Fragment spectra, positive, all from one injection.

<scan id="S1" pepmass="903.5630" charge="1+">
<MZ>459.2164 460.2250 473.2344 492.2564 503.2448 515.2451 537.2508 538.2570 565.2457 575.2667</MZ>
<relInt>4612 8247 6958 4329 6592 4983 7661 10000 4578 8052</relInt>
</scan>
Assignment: Ion C55H75N4O7+, likely [M+H]+ of C55H74N4O7; structure open. Class: Tetrapyrroles and derivatives. tR 19.2 min.
Assigned peaks: 460.2250: C27H30N3O4+ | 492.2564: C33H34NO3+ | 537.2508: C32H33N4O4+ | 538.2570: C29H36N3O7+ | 565.2457: C33H33N4O5+ | 575.2667: C35H35N4O4+
Possible structures for C55H74N4O7 [M+H]+ (probability): C=Cc1c(C)c2cc3nc(c4c5nc(cc6[nH]c(cc1[nH]2)c(C)c6CC)C(C)=C5C(=O)OC4(O)C(=O)OC)C(CCC(=O)OCC=C(C)CCCC(C)CCCC(C)CCCC(C)C)C3C, p=0.12 | C=Cc1c(C)c2cc3nc(c4c5nc(cc6[nH]c(cc1[nH]2)c(C)c6CC)C(C)=C5C1(O)OOC41C(=O)OC)C(CCC(=O)OCC=C(C)CCCC(C)CCCC(C)CCCC(C)C)C3C, p=0.04 | other, p=0.84

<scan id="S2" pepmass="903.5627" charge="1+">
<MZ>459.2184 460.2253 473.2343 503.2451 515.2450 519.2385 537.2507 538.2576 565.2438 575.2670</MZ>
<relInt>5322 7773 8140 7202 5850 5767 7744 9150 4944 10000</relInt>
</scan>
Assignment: Ion C55H75N4O7+, likely [M+H]+ of C55H74N4O7; structure open. Class: Tetrapyrroles and derivatives. tR 19.2 min.
Assigned peaks: 460.2253: C27H30N3O4+ | 537.2507: C32H33N4O4+ | 538.2576: C29H36N3O7+ | 575.2670: C35H35N4O4+
Possible structures for C55H74N4O7 [M+H]+ (probability): C=Cc1c(C)c2cc3nc(c4c5nc(cc6[nH]c(cc1[nH]2)c(C)c6CC)C(C)=C5C(=O)OC4(O)C(=O)OC)C(CCC(=O)OCC=C(C)CCCC(C)CCCC(C)CCCC(C)C)C3C, p=0.12 | C=Cc1c(C)c2cc3nc(c4c5nc(cc6[nH]c(cc1[nH]2)c(C)c6CC)C(C)=C5C1(O)OOC41C(=O)OC)C(CCC(=O)OCC=C(C)CCCC(C)CCCC(C)CCCC(C)C)C3C, p=0.04 | other, p=0.84

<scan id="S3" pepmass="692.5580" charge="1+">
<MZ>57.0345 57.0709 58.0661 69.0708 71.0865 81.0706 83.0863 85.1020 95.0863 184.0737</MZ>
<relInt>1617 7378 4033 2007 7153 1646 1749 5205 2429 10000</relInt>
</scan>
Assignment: ether phosphatidylcholine; PC O-30:0; C38H78NO7P; [M+H]+. tR 17.6 min.
Assigned peaks: 57.0345: C3H5O+ | 57.0709: C4H9+ | 58.0661: C3H8N+ | 69.0708: C5H9+ | 71.0865: C5H11+ | 81.0706: C6H9+ | 83.0863: C6H11+ | 85.1020: C6H13+ | 95.0863: C7H11+ | 184.0737: C5H15NO4P+

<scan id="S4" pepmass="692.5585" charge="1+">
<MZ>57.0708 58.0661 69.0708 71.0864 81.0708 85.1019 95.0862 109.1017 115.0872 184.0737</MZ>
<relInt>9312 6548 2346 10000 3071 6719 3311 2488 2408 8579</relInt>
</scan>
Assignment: [M+H]+ of PC O-30:0, C38H78NO7P (rule-based lipid annotation). tR 17.8 min.
Assigned peaks: 57.0708: C4H9+ | 58.0661: C3H8N+ | 69.0708: C5H9+ | 71.0864: C5H11+ | 81.0708: C6H9+ | 85.1019: C6H13+ | 95.0862: C7H11+ | 109.1017: C8H13+ | 184.0737: C5H15NO4P+

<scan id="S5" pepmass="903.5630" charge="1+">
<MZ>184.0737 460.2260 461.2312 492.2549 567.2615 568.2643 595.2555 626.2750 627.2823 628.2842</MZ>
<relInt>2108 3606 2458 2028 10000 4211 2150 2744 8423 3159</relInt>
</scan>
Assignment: Ion C55H75N4O7+, likely [M+H]+ of C55H74N4O7; structure open. Class: Tetrapyrroles and derivatives. tR 18.0 min.
Assigned peaks: 184.0737: C9H12O4+• | 460.2260: C27H30N3O4+ | 461.2312: C24H33N2O7+ | 492.2549: C33H34NO3+ | 567.2615: C33H35N4O5+ | 595.2555: C34H35N4O6+ | 626.2750: C35H38N4O7+• | 627.2823: C35H39N4O7+
Possible structures for C55H74N4O7 [M+H]+ (probability): C=Cc1c(C)c2cc3nc(c4c5nc(cc6[nH]c(cc1[nH]2)c(C)c6CC)C(C)=C5C(=O)OC4(O)C(=O)OC)C(CCC(=O)OCC=C(C)CCCC(C)CCCC(C)CCCC(C)C)C3C, p=0.10 | other, p=0.90

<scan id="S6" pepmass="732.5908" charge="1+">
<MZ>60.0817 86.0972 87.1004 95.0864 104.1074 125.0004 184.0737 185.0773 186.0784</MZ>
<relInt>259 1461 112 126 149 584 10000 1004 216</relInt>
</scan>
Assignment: Lipid: PC O-33:1 (C41H82NO7P, [M+H]+). tR 18.2 min.
Assigned peaks: 86.0972: C5H12N+ | 125.0004: C2H6O4P+ | 184.0737: C5H15NO4P+

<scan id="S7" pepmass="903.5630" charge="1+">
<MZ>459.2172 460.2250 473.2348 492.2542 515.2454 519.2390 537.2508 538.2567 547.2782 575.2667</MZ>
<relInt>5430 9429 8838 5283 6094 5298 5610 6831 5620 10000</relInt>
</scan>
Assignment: Ion C55H75N4O7+, likely [M+H]+ of C55H74N4O7; structure open. Class: Tetrapyrroles and derivatives. tR 19.1 min.
Assigned peaks: 460.2250: C27H30N3O4+ | 492.2542: C33H34NO3+ | 537.2508: C32H33N4O4+ | 538.2567: C29H36N3O7+ | 575.2667: C35H35N4O4+
Possible structures for C55H74N4O7 [M+H]+ (probability): C=Cc1c(C)c2cc3nc(c4c5nc(cc6[nH]c(cc1[nH]2)c(C)c6CC)C(C)=C5C(=O)OC4(O)C(=O)OC)C(CCC(=O)OCC=C(C)CCCC(C)CCCC(C)CCCC(C)C)C3C, p=0.12 | C=Cc1c(C)c2cc3nc(c4c5nc(cc6[nH]c(cc1[nH]2)c(C)c6CC)C(C)=C5C1(O)OOC41C(=O)OC)C(CCC(=O)OCC=C(C)CCCC(C)CCCC(C)CCCC(C)C)C3C, p=0.04 | other, p=0.84

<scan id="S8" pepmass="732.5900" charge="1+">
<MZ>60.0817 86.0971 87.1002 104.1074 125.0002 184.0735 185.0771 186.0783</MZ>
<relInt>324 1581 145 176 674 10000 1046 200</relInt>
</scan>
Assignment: ether phosphatidylcholine; PC O-33:1; C41H82NO7P; [M+H]+. tR 17.6 min.
Assigned peaks: 86.0971: C5H12N+ | 125.0002: C2H6O4P+ | 184.0735: C5H15NO4P+

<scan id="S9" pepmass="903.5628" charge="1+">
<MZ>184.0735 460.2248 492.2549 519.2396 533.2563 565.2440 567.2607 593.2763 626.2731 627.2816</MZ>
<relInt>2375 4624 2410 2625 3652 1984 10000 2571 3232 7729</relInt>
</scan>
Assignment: Ion C55H75N4O7+, likely [M+H]+ of C55H74N4O7; structure open. Class: Tetrapyrroles and derivatives. tR 17.9 min.
Assigned peaks: 184.0735: C9H12O4+• | 460.2248: C27H30N3O4+ | 492.2549: C33H34NO3+ | 567.2607: C33H35N4O5+ | 593.2763: C35H37N4O5+ | 627.2816: C35H39N4O7+
Possible structures for C55H74N4O7 [M+H]+ (probability): C=Cc1c(C)c2cc3nc(c4c5nc(cc6[nH]c(cc1[nH]2)c(C)c6CC)C(C)=C5C(=O)OC4(O)C(=O)OC)C(CCC(=O)OCC=C(C)CCCC(C)CCCC(C)CCCC(C)C)C3C, p=0.10 | other, p=0.90

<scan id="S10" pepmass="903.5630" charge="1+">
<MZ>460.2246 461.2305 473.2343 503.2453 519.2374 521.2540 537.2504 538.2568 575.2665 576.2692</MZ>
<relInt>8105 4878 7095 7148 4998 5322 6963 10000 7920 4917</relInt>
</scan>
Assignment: Ion C55H75N4O7+, likely [M+H]+ of C55H74N4O7; structure open. Class: Tetrapyrroles and derivatives. tR 19.2 min.
Assigned peaks: 460.2246: C27H30N3O4+ | 461.2305: C24H33N2O7+ | 519.2374: C29H33N3O6+• | 537.2504: C32H33N4O4+ | 538.2568: C29H36N3O7+ | 575.2665: C35H35N4O4+
Possible structures for C55H74N4O7 [M+H]+ (probability): C=Cc1c(C)c2cc3nc(c4c5nc(cc6[nH]c(cc1[nH]2)c(C)c6CC)C(C)=C5C(=O)OC4(O)C(=O)OC)C(CCC(=O)OCC=C(C)CCCC(C)CCCC(C)CCCC(C)C)C3C, p=0.12 | C=Cc1c(C)c2cc3nc(c4c5nc(cc6[nH]c(cc1[nH]2)c(C)c6CC)C(C)=C5C1(O)OOC41C(=O)OC)C(CCC(=O)OCC=C(C)CCCC(C)CCCC(C)CCCC(C)C)C3C, p=0.04 | other, p=0.84

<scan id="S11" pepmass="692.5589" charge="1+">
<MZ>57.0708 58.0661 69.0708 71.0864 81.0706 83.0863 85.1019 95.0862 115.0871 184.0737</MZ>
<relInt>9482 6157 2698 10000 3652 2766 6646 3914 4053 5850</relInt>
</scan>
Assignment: Lipid: PC O-30:0 (C38H78NO7P, [M+H]+). tR 17.9 min.
Assigned peaks: 57.0708: C4H9+ | 58.0661: C3H8N+ | 69.0708: C5H9+ | 71.0864: C5H11+ | 81.0706: C6H9+ | 83.0863: C6H11+ | 85.1019: C6H13+ | 95.0862: C7H11+ | 184.0737: C5H15NO4P+

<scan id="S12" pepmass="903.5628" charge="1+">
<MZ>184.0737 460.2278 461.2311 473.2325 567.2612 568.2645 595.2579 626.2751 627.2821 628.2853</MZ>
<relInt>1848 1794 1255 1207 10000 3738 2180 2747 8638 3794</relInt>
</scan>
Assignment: Ion C55H75N4O7+, likely [M+H]+ of C55H74N4O7; structure open. Class: Tetrapyrroles and derivatives. tR 17.9 min.
Assigned peaks: 184.0737: C9H12O4+• | 460.2278: C32H30NO2+ | 461.2311: C24H33N2O7+ | 567.2612: C33H35N4O5+ | 595.2579: C34H35N4O6+ | 626.2751: C35H38N4O7+• | 627.2821: C35H39N4O7+
Possible structures for C55H74N4O7 [M+H]+ (probability): C=Cc1c(C)c2cc3nc(c4c5nc(cc6[nH]c(cc1[nH]2)c(C)c6CC)C(C)=C5C(=O)OC4(O)C(=O)OC)C(CCC(=O)OCC=C(C)CCCC(C)CCCC(C)CCCC(C)C)C3C, p=0.10 | other, p=0.90

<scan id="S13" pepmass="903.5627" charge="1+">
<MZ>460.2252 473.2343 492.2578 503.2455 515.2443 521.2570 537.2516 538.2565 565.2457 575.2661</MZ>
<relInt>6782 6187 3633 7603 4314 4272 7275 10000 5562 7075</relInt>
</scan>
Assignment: Ion C55H75N4O7+, likely [M+H]+ of C55H74N4O7; structure open. Class: Tetrapyrroles and derivatives. tR 19.3 min.
Assigned peaks: 460.2252: C27H30N3O4+ | 537.2516: C32H33N4O4+ | 538.2565: C29H36N3O7+ | 565.2457: C33H33N4O5+ | 575.2661: C35H35N4O4+
Possible structures for C55H74N4O7 [M+H]+ (probability): C=Cc1c(C)c2cc3nc(c4c5nc(cc6[nH]c(cc1[nH]2)c(C)c6CC)C(C)=C5C(=O)OC4(O)C(=O)OC)C(CCC(=O)OCC=C(C)CCCC(C)CCCC(C)CCCC(C)C)C3C, p=0.12 | C=Cc1c(C)c2cc3nc(c4c5nc(cc6[nH]c(cc1[nH]2)c(C)c6CC)C(C)=C5C1(O)OOC41C(=O)OC)C(CCC(=O)OCC=C(C)CCCC(C)CCCC(C)CCCC(C)C)C3C, p=0.04 | other, p=0.84

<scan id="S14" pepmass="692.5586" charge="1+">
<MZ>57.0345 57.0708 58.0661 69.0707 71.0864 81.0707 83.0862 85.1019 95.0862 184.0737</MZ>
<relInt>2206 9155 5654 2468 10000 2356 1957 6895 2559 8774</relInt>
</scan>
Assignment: Level 3: PC O-30:0 | C38H78NO7P | [M+H]+. tR 17.7 min.
Assigned peaks: 57.0345: C3H5O+ | 57.0708: C4H9+ | 58.0661: C3H8N+ | 69.0707: C5H9+ | 71.0864: C5H11+ | 81.0707: C6H9+ | 83.0862: C6H11+ | 85.1019: C6H13+ | 95.0862: C7H11+ | 184.0737: C5H15NO4P+

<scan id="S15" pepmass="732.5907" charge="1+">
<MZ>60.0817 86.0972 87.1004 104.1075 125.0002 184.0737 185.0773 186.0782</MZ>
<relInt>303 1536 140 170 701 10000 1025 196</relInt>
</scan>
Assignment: Lipid: PC O-33:1 (C41H82NO7P, [M+H]+). tR 18.0 min.
Assigned peaks: 86.0972: C5H12N+ | 125.0002: C2H6O4P+ | 184.0737: C5H15NO4P+

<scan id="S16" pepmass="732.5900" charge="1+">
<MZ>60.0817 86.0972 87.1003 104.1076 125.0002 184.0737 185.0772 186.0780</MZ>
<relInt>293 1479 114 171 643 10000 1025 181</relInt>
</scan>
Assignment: Lipid: PC O-33:1 (C41H82NO7P, [M+H]+). tR 17.7 min.
Assigned peaks: 86.0972: C5H12N+ | 125.0002: C2H6O4P+ | 184.0737: C5H15NO4P+

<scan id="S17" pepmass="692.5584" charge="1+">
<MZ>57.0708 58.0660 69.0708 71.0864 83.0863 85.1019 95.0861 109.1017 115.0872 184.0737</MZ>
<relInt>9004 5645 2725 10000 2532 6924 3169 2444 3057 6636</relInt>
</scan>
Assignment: [M+H]+ of PC O-30:0, C38H78NO7P (rule-based lipid annotation). Only the total of carbons and double bonds is known. tR 17.8 min.
Assigned peaks: 57.0708: C4H9+ | 58.0660: C3H8N+ | 69.0708: C5H9+ | 71.0864: C5H11+ | 83.0863: C6H11+ | 85.1019: C6H13+ | 95.0861: C7H11+ | 109.1017: C8H13+ | 184.0737: C5H15NO4P+

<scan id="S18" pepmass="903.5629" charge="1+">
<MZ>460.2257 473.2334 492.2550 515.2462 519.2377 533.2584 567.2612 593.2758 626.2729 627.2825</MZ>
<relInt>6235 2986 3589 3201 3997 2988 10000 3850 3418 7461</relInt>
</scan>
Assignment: Ion C55H75N4O7+, likely [M+H]+ of C55H74N4O7; structure open. Class: Tetrapyrroles and derivatives. tR 18.0 min.
Assigned peaks: 460.2257: C27H30N3O4+ | 492.2550: C33H34NO3+ | 567.2612: C33H35N4O5+ | 593.2758: C35H37N4O5+ | 627.2825: C35H39N4O7+
Possible structures for C55H74N4O7 [M+H]+ (probability): C=Cc1c(C)c2cc3nc(c4c5nc(cc6[nH]c(cc1[nH]2)c(C)c6CC)C(C)=C5C(=O)OC4(O)C(=O)OC)C(CCC(=O)OCC=C(C)CCCC(C)CCCC(C)CCCC(C)C)C3C, p=0.10 | other, p=0.90

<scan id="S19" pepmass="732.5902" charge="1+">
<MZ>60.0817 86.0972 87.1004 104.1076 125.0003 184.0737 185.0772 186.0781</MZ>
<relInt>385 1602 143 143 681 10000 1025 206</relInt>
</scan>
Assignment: Lipid: PC O-33:1 (C41H82NO7P, [M+H]+). tR 17.8 min.
Assigned peaks: 86.0972: C5H12N+ | 125.0003: C2H6O4P+ | 184.0737: C5H15NO4P+

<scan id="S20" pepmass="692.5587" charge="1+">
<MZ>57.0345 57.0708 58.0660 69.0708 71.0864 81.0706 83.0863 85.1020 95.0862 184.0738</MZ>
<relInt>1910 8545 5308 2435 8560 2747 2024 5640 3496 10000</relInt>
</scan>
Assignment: Lipid: PC O-30:0 (C38H78NO7P, [M+H]+). tR 17.7 min.
Assigned peaks: 57.0345: C3H5O+ | 57.0708: C4H9+ | 58.0660: C3H8N+ | 69.0708: C5H9+ | 71.0864: C5H11+ | 81.0706: C6H9+ | 83.0863: C6H11+ | 85.1020: C6H13+ | 95.0862: C7H11+ | 184.0738: C5H15NO4P+

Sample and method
Species: Theonella swinhoei
Instrument: Q Exactive
Preparation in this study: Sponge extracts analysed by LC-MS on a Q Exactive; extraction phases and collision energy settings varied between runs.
Run details: extract: 3-phase extraction
Data set: Theonella swinhoei (white chemotype)
Repository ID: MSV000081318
